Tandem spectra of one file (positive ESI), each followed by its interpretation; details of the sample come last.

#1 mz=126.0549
strong (>30%): 126.0549 [C6H8NO2+ precursor] 108.0443 [C6H6NO+ (loss of H2O)]
medium (5-30%): 84.9597 109.0759 102.9702
weak (<5%): 120.9808 109.0476 80.0496 [C5H6N+ (loss of CH2O2)] 56.9652 84.0807 107.0602
Ion C6H8NO2+, likely [M+H]+ of C6H7NO2; structure open. RT = 16 s.
Candidates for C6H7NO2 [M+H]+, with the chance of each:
- 4-aminobenzene-1,3-diol, Nc1ccc(O)cc1O (14%)
- 4-Aminocatechol, Nc1ccc(O)c(O)c1 (12%)
- 3-aminobenzene-1,2-diol, Nc1cccc(O)c1O (7%)
- 2-aminobenzene-1,3-diol, Nc1c(O)cccc1O (5%)
- aminohydroquinone, Nc1cc(O)ccc1O (4%)
- none of these (58%)

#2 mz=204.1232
strong (>30%): 85.0285 [C4H5O2+ acylcarnitine marker] 204.1230 [C9H18NO4+ precursor]
medium (5-30%): 60.0812 [C3H10N+ protonated trimethylamine] 145.0495 [C6H9O4+ (loss of C3H9N)]
weak (<5%): 144.1019 [C7H14NO2+ (loss of C2H4O2)] 86.0317
C9H18NO4, seen as [M]+. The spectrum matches Acetylcarnitine, C[N+](C)(C)CC(CC(=O)O)OC(C)=O (MSI level 2). Isomers are not excluded. RT = 17 s

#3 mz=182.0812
strong (>30%): 182.0811 [C9H12NO3+ precursor] 136.0756 [C8H10NO+ (loss of CH2O2)] 150.0549 [C8H8NO2+ (loss of CH4O)]
medium (5-30%): 165.0545 [C9H9O3+ (loss of NH3)] 123.0439 [C7H7O2+ (loss of C2H5NO)] 113.9637 122.0600 [C7H8NO+ (loss of C2H4O2)] 164.0704 [C9H10NO2+ (loss of H2O)] 119.0491 [C8H7O+ (loss of CH5NO2)] 131.9742 147.0441 [C9H7O2+ (loss of H2O + NH3)] 96.0443 [C5H6NO+ (loss of C4H6O2)] 69.0337 [C4H5O+] 136.0011
The ion is C9H12NO3+. RT = 18 s

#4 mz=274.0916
strong (>30%): 121.0284 [C7H5O2+] 167.0339 [C8H7O4+] 197.0446 [C9H9O5+ (loss of C2H7NO2)]
medium (5-30%): 151.0392 [C8H7O3+] 274.0900 [C11H16NO7+ precursor] 60.0448 [C2H6NO+] 179.0339 [C9H7O4+ (loss of C2H9NO3)] 150.0552 [C8H8NO2+] 116.0706 [C5H10NO2+] 196.0605 [C9H10NO4+ (loss of C2H6O3)] 214.0705 [C9H12NO5+ (loss of C2H4O2)] 166.0500 [C8H8NO3+] 256.0806 123.0440 [C7H7O2+]
The ion is C11H16NO7+. Class: Organooxygen compounds. RT = 20 s

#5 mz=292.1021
strong (>30%): 121.0283 [C7H5O2+] 167.0339 [C8H7O4+] 118.0862 [C5H12NO2+] 197.0443 [C9H9O5+ (loss of C2H9NO3)] 268.8904 274.0917 [C11H16NO7+ (loss of H2O)]
medium (5-30%): 101.0597 [C5H9O2+] 60.0448 [C2H6NO+] 179.0338 [C9H7O4+] 151.0391 [C8H7O3+] 196.0602 [C9H10NO4+ (loss of C2H8O4)] 214.0707 [C9H12NO5+ (loss of C2H6O3)] 70.0654 [C4H8N+] 85.0285 [C4H5O2+]
The ion is C11H18NO8+. RT = 20 s

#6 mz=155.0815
strong (>30%): 137.0708 [C7H9N2O+ (loss of H2O)] 155.0813 [C7H11N2O2+ precursor] 95.0603 [C5H7N2+ (loss of C2H4O2)]
medium (5-30%): 124.0393 [C6H6NO2+ (loss of CH5N)] 110.0713 111.0553 [C5H7N2O+ (loss of C2H4O)] 138.0551 [C7H8NO2+ (loss of NH3)] 137.0347 109.0760 [C6H9N2+ (loss of CH2O2)] 113.9636 72.9374 136.0758 126.0549 [C6H8NO2+ (loss of CH3N)] 123.0552 [C6H7N2O+ (loss of CH4O)]
The ion is C7H11N2O2+. RT = 20 s

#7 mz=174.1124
strong (>30%): 116.0706 [C5H10NO2+ (loss of C3H6O)] 110.0600 [C6H8NO+ (loss of C2H8O2)] 128.0705 [C6H10NO2+ (loss of C2H6O)] 156.1020 [C8H14NO2+ (loss of H2O)] 70.0654 [C4H8N+] 86.0601 [C4H8NO+ (loss of C4H8O2)] 61.0400 87.0441 [C4H7O2+ (loss of C4H9NO)] 174.1125 [C8H16NO3+ precursor] 84.9599 56.9652 101.0598 [C5H9O2+ (loss of C3H7NO)] 69.0337 [C4H5O+] 97.0283 [C5H5O2+ (loss of C3H11NO)]
Ion C8H16NO3+, likely [M+H]+ of C8H15NO3; structure open. RT = 21 s

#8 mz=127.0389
strong (>30%): 127.0389 [C6H7O3+ precursor]
medium (5-30%): 81.0336 [C5H5O+ (loss of CH2O2)] 108.0443
weak (<5%): 83.0128 [C4H3O2+ (loss of C2H4O)] 84.9597 71.0494 [C4H7O+ (loss of C2O2)] 109.0284 [C6H5O2+ (loss of H2O)] 55.0183 [C3H3O+ (loss of C3H4O2)] 109.0759 85.0285 [C4H5O2+ (loss of C2H2O)] 99.0440 [C5H7O2+ (loss of CO)] 57.0339 [C3H5O+ (loss of C3H2O2)] 102.9702 56.9652
The ion is C6H7O3+. RT = 21 s

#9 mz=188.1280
strong (>30%): 188.1281 [C9H18NO3+ precursor] 170.1175 [C9H16NO2+ (loss of H2O)] 86.0965 [C5H12N+] 130.0862 [C6H12NO2+ (loss of C3H6O)] 101.0597 [C5H9O2+ (loss of C4H9NO)] 88.0757 [C4H10NO+]
medium (5-30%): 84.0809 [C5H10N+] 112.0757 [C6H10NO+ (loss of C3H8O2)] 100.0756 [C5H10NO+ (loss of C4H8O2)] 152.1070 [C9H14NO+ (loss of 2 H2O)] 55.0547 [C4H7+] 83.0492 [C5H7O+] 128.0706 [C6H10NO2+ (loss of C3H8O)] 70.0654 [C4H8N+]
Ion C9H18NO3+, likely [M+H]+ of C9H17NO3; structure open. RT = 21 s

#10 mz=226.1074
strong (>30%): 126.0549 [C6H8NO2+] 226.1075 [C11H16NO4+ precursor] 101.0597 [C5H9O2+] 108.0443 [C6H6NO+]
medium (5-30%): 55.0547 [C4H7+] 83.0493 [C5H7O+] 207.1126
weak (<5%): 59.0495 [C3H7O+] 100.0756 [C5H10NO+] 208.0968 [C11H14NO3+ (loss of H2O)] 112.0755 172.9526 127.0587
Ion C11H16NO4+, likely [M+H]+ of C11H15NO4; structure open. RT = 23 s.
Candidates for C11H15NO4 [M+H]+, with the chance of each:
- 5-(3-hydroxy-2-methyl-4-oxo-1-pyridinyl)pentanoic acid, Cc1c(O)c(=O)ccn1CCCCC(=O)O (24%)
- none of these (76%)

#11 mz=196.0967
strong (>30%): 196.0967 [C10H14NO3+ precursor] 96.0443 [C5H6NO+] 101.0597 [C5H9O2+ (loss of C5H5NO)] 172.9528
medium (5-30%): 55.0547 [C4H7+] 190.9644 154.9418 83.0492 [C5H7O+] 178.0859 [C10H12NO2+ (loss of H2O)] 144.9977
weak (<5%): 172.9917 59.0496 [C3H7O+] 136.0761 [C8H10NO+ (loss of C2H4O2)] 173.0113
The ion is C10H14NO3+. RT = 24 s

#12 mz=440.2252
strong (>30%): 440.2250 [C18H30N7O6+ precursor] 173.0920 [C7H13N2O3+]
medium (5-30%): 116.0705 [C5H10NO2+] 70.0654 [C4H8N+] 268.1401 [C11H18N5O3+] 112.0868 [C5H10N3+] 240.1454 [C10H18N5O2+] 209.0918 [C10H13N2O3+] 115.0866 [C5H11N2O+] 343.1725 [C13H23N6O5+ (loss of C5H7NO)]
weak (<5%): 127.0865 [C6H11N2O+] 84.0444 [C4H6NO+] 181.0969 [C9H13N2O2+] 251.1137 [C11H15N4O3+]
Ion C18H30N7O6+, likely [M+H]+ of C18H29N7O6; structure open. Class: Polypeptides. RT = 24 s.
Candidates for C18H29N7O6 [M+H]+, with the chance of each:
- N=C(N)NCCCC(NC(=O)C1CCC(=O)N1)C(=O)NCC(=O)N1CCCC1C(=O)O (in silico) (21%)
- none of these (79%)

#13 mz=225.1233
strong (>30%): 207.1128 [C11H15N2O2+ (loss of H2O)] 108.0443 [C6H6NO+] 100.0756 [C5H10NO+]
medium (5-30%): 101.0597 [C5H9O2+] 118.0862 [C5H12NO2+] 126.0550 [C6H8NO2+ (loss of C5H9NO)] 225.1240 [C11H17N2O3+ precursor] 208.1160
weak (<5%): 112.0757 [C6H10NO+] 103.0388 191.0908 55.0547 114.0774 80.0495
Ion C11H17N2O3+, likely [M+H]+ of C11H16N2O3; structure open. RT = 27 s

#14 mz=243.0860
strong (>30%): 243.0859 [C11H15O6+ precursor] 125.0233 [C6H5O3+] 153.0544 [C8H9O3+ (loss of C3H6O3)] 207.0652 [C11H11O4+ (loss of 2 H2O)] 225.0760 [C11H13O5+ (loss of H2O)] 137.0597 [C8H9O2+] 179.0699 [C10H11O3+ (loss of CH2O2 + H2O)]
medium (5-30%): 69.0337 [C4H5O+] 139.0389 [C7H7O3+] 135.0441 [C8H7O2+] 161.0601 [C10H9O2+ (loss of CH6O4)] 107.0490 [C7H7O+] 189.0545 [C11H9O3+ (loss of 3 H2O)] 81.0337 [C5H5O+]
The ion is C11H15O6+. RT = 31 s

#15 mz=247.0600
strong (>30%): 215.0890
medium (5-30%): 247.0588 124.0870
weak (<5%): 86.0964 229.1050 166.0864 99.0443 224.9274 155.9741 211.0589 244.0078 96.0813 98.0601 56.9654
No confident match or formula. RT = 33 s

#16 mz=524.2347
strong (>30%): 136.0757 [C8H10NO+] 86.0965 [C5H12N+] 249.1595 [C14H21N2O2+]
medium (5-30%): 248.0874 [C8H14N3O6+] 133.0607 [C4H9N2O3+] 231.0611 [C8H11N2O6+] 277.1541 [C15H21N2O3+] 392.1816 [C19H26N3O6+] 230.0772 [C8H12N3O5+] 213.0506 [C8H9N2O5+] 88.0393 [C3H6NO2+] 279.0970 [C13H15N2O5+]
weak (<5%): 185.0557 [C7H9N2O4+] 411.1514
Ion C23H34N5O9+, likely [M+H]+ of C23H33N5O9; structure open. RT = 35 s

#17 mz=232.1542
strong (>30%): 85.0285 [C4H5O2+] 232.1544 [C11H22NO4+ precursor]
medium (5-30%): 173.0809 [C8H13O4+ (loss of C3H9N)] 60.0812 [C3H10N+] 215.0903
weak (<5%): 144.1019 [C7H14NO2+ (loss of C4H8O2)] 86.0318
C11H22NO4, seen as [M]+: CAR 4:0. Branching and the place of the chain on the backbone are not determined. RT = 35 s

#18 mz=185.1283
strong (>30%): 126.0913 [C7H12NO+ (loss of C2H5NO)]
medium (5-30%): 125.1073 [C7H13N2+ (loss of C2H4O2)] 185.1284 [C9H17N2O2+ precursor] 143.1179 [C7H15N2O+ (loss of C2H2O)] 98.0600 [C5H8NO+ (loss of C4H9NO)] 100.0756 [C5H10NO+ (loss of C4H7NO)] 84.9598
weak (<5%): 127.0947
The ion is C9H17N2O2+. RT = 38 s

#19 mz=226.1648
strong (>30%): 89.0597 [C4H9O2+] 133.0859 [C6H13O3+ (loss of C3H11NO2)] 209.1385 [C9H21O5+ (loss of NH3)]
medium (5-30%): 59.0496 [C3H7O+] 151.0965 [C6H15O4+ (loss of C3H9NO)] 103.0753 [C5H11O2+] 107.0704 [C4H11O3+] 191.1278 [C9H19O4+ (loss of H2O + NH3)]
weak (<5%): 147.1010 [C7H15O3+ (loss of C2H9NO2)] 87.0439
Ion C9H24NO5+, likely [M+NH4]+ of C9H20O5; structure open. Class: Organooxygen compounds. RT = 49 s.
Candidates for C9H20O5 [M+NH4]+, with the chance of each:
- COCCOCCOCCOCCO (45%)
- 3-[2-[2-(2-hydroxyethoxy)ethoxy]ethoxy]propan-1-ol, OCCCOCCOCCOCCO (in silico) (5%)
- 1-[2-[2-(2-hydroxyethoxy)ethoxy]ethoxy]propan-2-ol, CC(O)COCCOCCOCCO (in silico) (3%)
- none of these (47%)

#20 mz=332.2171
strong (>30%): 86.0965 [C5H12N+] 199.1806 [C11H23N2O+]
medium (5-30%): 149.0598 [C9H9O2+] 227.1757 [C12H23N2O2+] 70.0654 [C4H8N+] 308.9009
weak (<5%): 158.1936
Ion C15H30N3O5+, likely [M+H]+ of C15H29N3O5; structure open. RT = 49 s

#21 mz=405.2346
strong (>30%): 86.0965 [C5H12N+] 159.1129 [C7H15N2O2+]
medium (5-30%): 187.1077 [C8H15N2O3+] 219.1338 [C9H19N2O4+] 72.0811 [C4H10N+] 300.1912 [C14H26N3O4+]
Ion C17H33N4O7+, likely [M+H]+ of C17H32N4O7; structure open. Class: Polypeptides. RT = 49 s.
Candidates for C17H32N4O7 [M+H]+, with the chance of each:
- CC(C)CC(NC(=O)C(NC(=O)C(N)CO)C(C)C)C(=O)NC(CO)C(=O)O (44%)
- CCC(C)C(NC(=O)C(NC(=O)C(N)CO)C(C)C)C(=O)NC(CO)C(=O)O (in silico) (4%)
- none of these (52%)

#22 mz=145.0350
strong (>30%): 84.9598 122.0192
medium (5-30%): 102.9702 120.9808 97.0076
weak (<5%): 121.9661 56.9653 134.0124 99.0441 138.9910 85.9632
Unassigned. RT = 69 s

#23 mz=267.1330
strong (>30%): 101.0596 [C5H9O2+] 74.0602 [C3H8NO+] 166.0861 [C9H12NO2+] 267.1321 [C13H19N2O4+ precursor] 120.0807 [C8H10N+]
medium (5-30%): 145.0857 [C7H13O3+] 56.0499 [C3H6N+] 110.0710 97.8856 84.0035
Ion C13H19N2O4+, likely [M+H]+ of C13H18N2O4; structure open. Class: Carboxylic acids and derivatives. RT = 70 s.
Candidates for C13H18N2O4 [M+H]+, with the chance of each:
- H-Thr-Phe-OH, CC(O)C(N)C(=O)NC(Cc1ccccc1)C(=O)O (23%)
- none of these (77%)

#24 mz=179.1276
strong (>30%): 73.0650 [C4H9O+] 59.0496 [C3H7O+] 89.0597 [C4H9O2+ (loss of C4H10O2)] 117.0908 [C6H13O2+ (loss of C2H6O2)]
medium (5-30%): 103.0753 [C5H11O2+ (loss of C3H8O2)] 155.9747 120.0807 119.0493 162.0073 131.9738
weak (<5%): 132.9590 132.9685 133.0859 174.9855
Ion C8H19O4+, likely [M+H]+ of C8H18O4; structure open. Class: Organooxygen compounds. RT = 74 s

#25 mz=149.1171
strong (>30%): 59.0496 [C3H7O+ (loss of C4H10O2)] 73.0650 [C4H9O+ (loss of C3H8O2)] 122.0192
medium (5-30%): 125.9609 99.0033 130.9663 107.9504 105.0335 89.9398 132.0037 97.0076 71.9296
weak (<5%): 57.0340 [C3H5O+ (loss of C4H12O2)] 72.9373
Ion C7H17O3+, likely [M+H]+ of C7H16O3; structure open. RT = 79 s

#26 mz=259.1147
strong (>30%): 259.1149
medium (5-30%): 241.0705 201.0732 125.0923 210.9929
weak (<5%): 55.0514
No confident match or formula. RT = 84 s

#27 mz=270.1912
strong (>30%): 89.0597 [C4H9O2+] 195.1222 [C8H19O5+ (loss of C3H9NO)] 133.0857 [C6H13O3+] 253.1652 [C11H25O6+ (loss of NH3)]
medium (5-30%): 59.0495 [C3H7O+] 210.1479 207.0676 151.0956 [C6H15O4+] 177.1114 [C8H17O4+ (loss of C3H11NO2)] 238.1465
weak (<5%): 84.9598 107.0705 [C4H11O3+] 56.0701
Ion C11H28NO6+, likely [M+NH4]+ of C11H24O6; structure open. RT = 86 s.
Candidates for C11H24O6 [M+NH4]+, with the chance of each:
- CC(CO)OCCOCCOCCOCCO (in silico) (10%)
- CC(O)COCCOCCOCCOCCO (10%)
- 2,5,8,11,14-Pentaoxahexadecan-16-ol, COCCOCCOCCOCCOCCO (7%)
- none of these (73%)

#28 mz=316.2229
strong (>30%): 86.0965 [C5H12N+] 199.1806 [C11H23N2O+]
medium (5-30%): 227.1757 [C12H23N2O2+ (loss of C3H7NO2)] 87.0441 [C4H7O2+]
weak (<5%): 203.1394 149.0602 216.1237
Ion C15H30N3O4+, likely [M+H]+ of C15H29N3O4; structure open. RT = 88 s.
Candidates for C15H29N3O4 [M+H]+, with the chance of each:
- Ile-Ile-Ala, CCC(C)C(N)C(=O)NC(C(=O)NC(C)C(=O)O)C(C)CC (9%)
- Leu-Leu-Ala, CC(C)CC(N)C(=O)NC(CC(C)C)C(=O)NC(C)C(=O)O (6%)
- Ile-Leu-Ala, CCC(C)C(N)C(=O)NC(CC(C)C)C(=O)NC(C)C(=O)O (6%)
- Leu-Ile-Ala, CCC(C)C(NC(=O)C(N)CC(C)C)C(=O)NC(C)C(=O)O (5%)
- none of these (74%)

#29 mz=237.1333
strong (>30%): 87.0442 [C4H7O2+] 213.9227
medium (5-30%): 55.9349 183.9126
weak (<5%): 203.9383 201.9229 90.9765 169.9332 89.0592 205.9261
Ion C10H21O6+, likely [M+H]+ of C10H20O6; structure open. RT = 102 s.
Candidates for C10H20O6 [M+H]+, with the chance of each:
- 2-[2-[2-(2-hydroxyethoxy)ethoxy]ethoxy]ethyl acetate, CC(=O)OCCOCCOCCOCCO (in silico) (20%)
- none of these (80%)

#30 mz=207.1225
strong (>30%): 87.0441 [C4H7O2+]
medium (5-30%): 101.0597 [C5H9O2+] 84.9598 184.9694 143.9966
weak (<5%): 102.9707
Ion C9H19O5+, likely [M+H]+ of C9H18O5; structure open. RT = 114 s

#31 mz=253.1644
strong (>30%): 59.0496 [C3H7O+] 103.0754 [C5H11O2+] 89.0598 [C4H9O2+] 133.0859 [C6H13O3+]
medium (5-30%): 73.0287 147.1013 [C7H15O3+] 87.0441 [C4H7O2+] 110.0715 136.0754
weak (<5%): 209.1385 197.0726 103.0393 52.9357
C11H24O6, [M+H]+: 2,5,8,11,14-Pentaoxahexadecan-16-ol or an isomer (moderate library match). COCCOCCOCCOCCOCCO. RT = 118 s

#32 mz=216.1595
strong (>30%): 198.1490 [C11H20NO2+ (loss of H2O)] 216.1594 [C11H22NO3+ precursor] 180.1384 [C11H18NO+ (loss of 2 H2O)]
medium (5-30%): 84.0446 [C4H6NO+] 153.1276 [C10H17O+ (loss of CH5NO2)] 162.1280 [C11H16N+ (loss of 3 H2O)] 135.1168 [C10H15+ (loss of CH7NO3)] 70.0654 [C4H8N+] 152.1438 [C10H18N+ (loss of CH2O2 + H2O)] 85.0649 [C5H9O+] 125.0960 [C8H13O+ (loss of C3H9NO2)] 81.0702 [C6H9+] 163.1118 [C11H15O+ (loss of 2 H2O + NH3)]
weak (<5%): 82.0652 [C5H8N+]
Ion C11H22NO3+, likely [M+H]+ of C11H21NO3; structure open. RT = 135 s

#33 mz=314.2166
strong (>30%): 89.0597 [C4H9O2+] 133.0859 [C6H13O3+]
medium (5-30%): 297.1901 [C13H29O7+ (loss of NH3)] 177.1122 59.0496 [C3H7O+] 195.1227 [C8H19O5+] 147.1015 [C7H15O3+]
weak (<5%): 103.0754 [C5H11O2+] 87.0442 [C4H7O2+] 191.1278 107.0702 90.0631 151.0965
Ion C13H32NO7+, likely [M+NH4]+ of C13H28O7; structure open. RT = 135 s.
Candidates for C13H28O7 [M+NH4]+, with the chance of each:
- hexaethylene glycol monomethyl ether, COCCOCCOCCOCCOCCOCCO (30%)
- OCCCOCCOCCOCCOCCOCCO (25%)
- CC(O)COCCOCCOCCOCCOCCO (7%)
- none of these (38%)

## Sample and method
Species: Homo sapiens
MS platform: Q Exactive
Run details: extract: 80% methanol; material: saliva; time: 16:00 h
Title: SEED - Saliva Dataset
Keywords: saliva, human, SEED
MassIVE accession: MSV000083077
